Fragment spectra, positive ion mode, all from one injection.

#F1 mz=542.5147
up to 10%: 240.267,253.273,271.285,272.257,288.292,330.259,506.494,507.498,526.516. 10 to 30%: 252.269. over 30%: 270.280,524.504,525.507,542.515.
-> Ion C33H68NO4+, likely [M+H]+ of C33H67NO4; structure open. Class: Sphingolipids. Observed at 558 s.
Annotated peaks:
  542.515 C33H68NO4+ precursor
  524.504 C33H66NO3+ (H2O lost)
  506.494 C33H64NO2+ (2 H2O lost)
  270.280 C17H36NO+
  252.269 C17H34N+
  240.267 C16H34N+

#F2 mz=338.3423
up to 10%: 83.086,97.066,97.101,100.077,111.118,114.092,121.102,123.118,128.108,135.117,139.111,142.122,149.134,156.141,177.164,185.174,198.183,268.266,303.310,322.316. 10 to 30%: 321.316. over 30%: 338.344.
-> Ion C22H44NO+, likely [M+H]+ of C22H43NO; structure open. Observed at 497 s.
Annotated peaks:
  338.344 C22H44NO+ precursor
  321.316 C22H41O+ (NH3 lost)
  177.164 C13H21+ (C9H23NO lost)
  142.122 C8H16NO+ (C14H28 lost)
  139.111 C9H15O+ (C13H29N lost)
  135.117 C10H15+
  128.108 C7H14NO+
  123.118 C9H15+
  121.102 C9H13+
  114.092 C6H12NO+
  111.118 C8H15+
  97.101 C7H13+
  83.086 C6H11+

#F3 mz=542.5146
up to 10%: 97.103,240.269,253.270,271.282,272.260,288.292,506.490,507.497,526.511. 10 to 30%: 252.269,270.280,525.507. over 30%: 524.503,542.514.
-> Ion C33H68NO4+, likely [M+H]+ of C33H67NO4; structure open. Class: Sphingolipids. Observed at 557 s.
Annotated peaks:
  542.514 C33H68NO4+ precursor
  524.503 C33H66NO3+ (H2O lost)
  506.490 C33H64NO2+ (2 H2O lost)
  272.260 C16H34NO2+
  270.280 C17H36NO+
  252.269 C17H34N+
  240.269 C16H34N+

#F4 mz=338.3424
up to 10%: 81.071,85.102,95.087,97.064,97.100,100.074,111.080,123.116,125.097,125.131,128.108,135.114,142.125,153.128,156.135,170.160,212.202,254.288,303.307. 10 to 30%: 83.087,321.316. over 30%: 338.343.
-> Ion C22H44NO+, likely [M+H]+ of C22H43NO; structure open. Observed at 496 s.
Annotated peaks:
  338.343 C22H44NO+ precursor
  321.316 C22H41O+ (NH3 lost)
  212.202 C13H26NO+ (C9H18 lost)
  153.128 C10H17O+ (C12H27N lost)
  128.108 C7H14NO+
  125.097 C8H13O+
  111.080 C7H11O+
  97.100 C7H13+
  97.064 C6H9O+
  95.087 C7H11+
  85.102 C6H13+
  83.087 C6H11+
  81.071 C6H9+

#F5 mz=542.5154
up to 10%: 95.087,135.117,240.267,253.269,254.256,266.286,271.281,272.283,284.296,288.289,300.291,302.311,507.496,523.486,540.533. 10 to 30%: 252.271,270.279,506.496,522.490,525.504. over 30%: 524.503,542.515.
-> Ion C33H68NO4+, likely [M+H]+ of C33H67NO4; structure open. Observed at 543 s.
Annotated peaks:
  542.515 C33H68NO4+ precursor
  524.503 C33H66NO3+ (H2O lost)
  506.496 C33H64NO2+ (2 H2O lost)
  300.291 C18H38NO2+
  288.289 C17H38NO2+
  284.296 C18H38NO+
  270.279 C17H36NO+
  266.286 C18H36N+
  240.267 C16H34N+
  135.117 C10H15+
  95.087 C7H11+

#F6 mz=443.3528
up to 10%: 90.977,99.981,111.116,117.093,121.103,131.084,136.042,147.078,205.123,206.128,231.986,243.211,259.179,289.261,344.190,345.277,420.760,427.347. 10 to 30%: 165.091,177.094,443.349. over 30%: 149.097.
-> The ion is C29H47O3+. Observed at 439 s.
Annotated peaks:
  345.277 C23H37O2+ (C6H10O lost)
  243.211 C18H27+
  205.123 C13H17O2+
  165.091 C10H13O2+
  149.097 C10H13O+
  131.084 C10H11+
  111.116 C8H15+
Possible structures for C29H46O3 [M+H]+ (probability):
  CC(C)=CCCC(C)=CCCC(C)=CCCC(C)(O)CCc1c(C)c(O)c(C)c(C)c1O: 14%
  CC(C)=CCCC(C)=CCCC(C)=CCCC(C)(O)CCc1c(C)c(C)c(O)c(O)c1C: 4%
  not listed: 82%

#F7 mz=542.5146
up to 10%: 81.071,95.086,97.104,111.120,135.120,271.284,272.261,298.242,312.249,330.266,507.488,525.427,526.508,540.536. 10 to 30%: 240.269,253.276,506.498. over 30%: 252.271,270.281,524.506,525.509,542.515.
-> Ion C33H68NO4+, likely [M+H]+ of C33H67NO4; structure open. Class: Sphingolipids. Observed at 556 s.
Annotated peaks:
  542.515 C33H68NO4+ precursor
  524.506 C33H66NO3+ (H2O lost)
  330.266 C18H36NO4+
  272.261 C16H34NO2+
  270.281 C17H36NO+
  252.271 C17H34N+
  240.269 C16H34N+
  95.086 C7H11+
  81.071 C6H9+

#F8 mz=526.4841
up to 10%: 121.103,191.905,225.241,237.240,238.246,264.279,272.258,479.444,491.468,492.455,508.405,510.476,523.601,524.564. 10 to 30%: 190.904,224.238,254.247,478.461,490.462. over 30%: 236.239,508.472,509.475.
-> The ion is C32H64NO4+. Observed at 532 s.
Annotated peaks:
  508.472 C32H62NO3+ (H2O lost)
  490.462 C32H60NO2+ (2 H2O lost)
  478.461 C31H60NO2+ (CH4O2 lost)
  272.258 C16H34NO2+
  254.247 C16H32NO+
  236.239 C16H30N+
  224.238 C15H30N+

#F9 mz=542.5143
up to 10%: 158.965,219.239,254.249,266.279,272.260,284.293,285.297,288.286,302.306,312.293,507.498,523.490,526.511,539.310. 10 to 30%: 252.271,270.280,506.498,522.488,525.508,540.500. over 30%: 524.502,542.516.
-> Ion C33H68NO4+, likely [M+H]+ of C33H67NO4; structure open. Class: Sphingolipids. Observed at 538 s.
Annotated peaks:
  542.516 C33H68NO4+ precursor
  524.502 C33H66NO3+ (H2O lost)
  302.306 C18H40NO2+
  284.293 C18H38NO+
  272.260 C16H34NO2+
  270.280 C17H36NO+
  254.249 C16H32NO+

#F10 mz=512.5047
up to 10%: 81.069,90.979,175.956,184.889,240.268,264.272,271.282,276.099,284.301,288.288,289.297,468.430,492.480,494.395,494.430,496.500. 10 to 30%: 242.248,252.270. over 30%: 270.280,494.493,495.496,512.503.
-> Ion C32H66NO3+, likely [M+H]+ of C32H65NO3; structure open. Class: Sphingolipids. Observed at 554 s.
Annotated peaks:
  512.503 C32H66NO3+ precursor
  494.493 C32H64NO2+ (H2O lost)
  288.288 C17H38NO2+
  270.280 C17H36NO+
  252.270 C17H34N+
  242.248 C15H32NO+
  240.268 C16H34N+

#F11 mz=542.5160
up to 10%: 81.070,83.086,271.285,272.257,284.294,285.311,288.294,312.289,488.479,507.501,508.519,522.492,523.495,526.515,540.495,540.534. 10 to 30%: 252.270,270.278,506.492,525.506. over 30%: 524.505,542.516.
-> Ion C33H68NO4+, likely [M+H]+ of C33H67NO4; structure open. Observed at 542 s.
Annotated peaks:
  542.516 C33H68NO4+ precursor
  524.505 C33H66NO3+ (H2O lost)
  506.492 C33H64NO2+ (2 H2O lost)
  312.289 C19H38NO2+
  284.294 C18H38NO+
  272.257 C16H34NO2+
  270.278 C17H36NO+
  252.270 C17H34N+
  83.086 C6H11+
  81.070 C6H9+

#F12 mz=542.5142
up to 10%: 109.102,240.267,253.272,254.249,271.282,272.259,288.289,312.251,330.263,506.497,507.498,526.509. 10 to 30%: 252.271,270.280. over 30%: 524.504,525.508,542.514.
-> Ion C33H68NO4+, likely [M+H]+ of C33H67NO4; structure open. Class: Sphingolipids. Observed at 556 s.
Annotated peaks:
  542.514 C33H68NO4+ precursor
  524.504 C33H66NO3+ (H2O lost)
  506.497 C33H64NO2+ (2 H2O lost)
  272.259 C16H34NO2+
  270.280 C17H36NO+
  252.271 C17H34N+
  240.267 C16H34N+

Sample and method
Source: Homo sapiens
Instrument: impact
Run details: clinical group: healthy; time: day 0; extract: ethanol-water (9:1); method: C18 reverse phase, ESI positive, Maxis Impact HD; material: feces
Project: Malawi Legume Study
Accession: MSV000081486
